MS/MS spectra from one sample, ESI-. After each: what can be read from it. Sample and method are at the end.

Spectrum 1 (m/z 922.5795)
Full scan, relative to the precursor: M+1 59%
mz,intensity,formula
105.0341,7,C7H5O-
112.9855,100,C2H2NaO4-
236.2160,7,
283.2661,8,
307.0232,8,
351.9475,8,
406.6819,8,
613.8544,9,
644.9487,8,
Ion formula C48H86NNaO12P-; adduct and structure open. Another ion of the same compound would help confirm this. Estimated probability 0.98. Retention time: 1112 s. Collision energy 30.

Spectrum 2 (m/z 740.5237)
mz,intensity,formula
61.9428,8,
62.0218,9,
129.0638,11,
140.0110,13,C2H7NO4P-
255.2317,25,
277.2177,22,C18H29O2-
279.2328,61,C18H31O2-
281.2485,18,C18H33O2-
305.2485,100,C20H33O2-
373.7565,11,
525.1087,13,
740.5147,20,C41H75NO8P- (precursor)
[M-H]- of PE 36:3, C41H76NO8P (rule-based lipid annotation). Retention time: 1113 s. Collision energy 30.

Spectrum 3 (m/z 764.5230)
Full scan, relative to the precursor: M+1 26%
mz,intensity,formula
78.9591,12,O3P-
126.0456,10,
146.1003,11,
255.2336,100,C16H31O2-
281.2462,15,
283.2649,39,C18H35O2-
285.2608,11,
303.2321,54,C20H31O2-
329.2490,81,C22H33O2-
389.7137,10,
753.1484,13,
764.5148,20,C43H75NO8P- (precursor)
C43H75NO8P-; most likely C43H76NO8P as [M-H]-. No structure assigned. Class: Glycerophospholipids. Estimated probability 0.94. Retention time: 1115 s. Collision energy 30.

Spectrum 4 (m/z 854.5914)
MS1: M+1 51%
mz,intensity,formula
78.9590,6,O3P-
168.0432,8,C4H11NO4P-
224.0697,7,C7H15NO5P-
259.2427,11,C19H31-
283.2642,83,C18H35O2-
303.2330,100,C20H31O2-
304.2370,2,
508.3389,7,
794.5699,33,C45H81NO8P- (C2H4O2 lost)
[M+HCOO]- of PC 18:0_20:4, C46H84NO8P (rule-based lipid annotation). Retention time: 1115 s. Collision energy 30.

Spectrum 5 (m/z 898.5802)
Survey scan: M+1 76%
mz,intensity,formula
72.0394,2,
73.0079,2,
112.9856,100,C2H2NaO4-
122.0583,2,
142.1842,3,
213.9676,3,
220.9734,3,
303.2313,4,C18H32NaO2-
747.1849,3,
Ion formula C46H86NNaO12P-; adduct and structure open. Another ion of the same compound would help confirm this. Estimated probability 0.91. Retention time: 1118 s. Collision energy 30.

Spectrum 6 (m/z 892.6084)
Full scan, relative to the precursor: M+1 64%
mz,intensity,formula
59.0135,6,C2H3O2-
78.9590,7,O3P-
91.9157,4,
185.9389,5,
229.1971,5,C17H25-
283.2434,17,C21H31-
297.2798,100,C19H37O2-
327.2341,50,
393.8038,5,
522.3570,9,C26H53NO7P-
548.3829,5,
832.5771,29,
Ion formula probably C50H87NO10P-. Retention time: 1119 s. Collision energy 30.

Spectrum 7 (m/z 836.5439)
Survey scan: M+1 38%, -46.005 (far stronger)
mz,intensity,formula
78.9591,28,O3P-
132.1588,6,
152.9959,45,C3H6O5P-
283.2649,100,C18H35O2-
329.2495,27,C22H33O2-
419.2547,22,
615.1455,7,
Ion formula C46H79NO10P-; adduct and structure open. Class: Glycerophospholipids. Estimated probability 1.00. Retention time: 1119 s. Collision energy 30.

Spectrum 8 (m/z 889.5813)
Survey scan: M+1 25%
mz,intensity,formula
78.9590,27,O3P-
88.9293,11,
96.9602,18,
152.9957,22,C3H6O5P-
218.9548,13,C2H4O10P-
223.0020,12,C6H8O7P-
241.0117,59,C6H10O8P-
283.2635,81,C18H35O2-
307.2647,100,C20H35O2-
322.8616,14,
842.2025,15,
877.0748,13,
889.5754,50,C47H86O13P- (precursor)
Lipid: PI 18:0_20:2 (C47H87O13P, [M-H]-). Retention time: 1119 s. Collision energy 30.

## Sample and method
Acquired on: Thermo Q Exactive Orbitrap
This injection: method: negative mode; run type: pooled QC; chromatography: Reversed phase; Imtakt Cadenza CD-C18 (150 x 2.1mm, 3um); material: Heart; sample source: Heart
Study: Effect of high fat diet on heart lipidome in CHCHD10 mutant mice
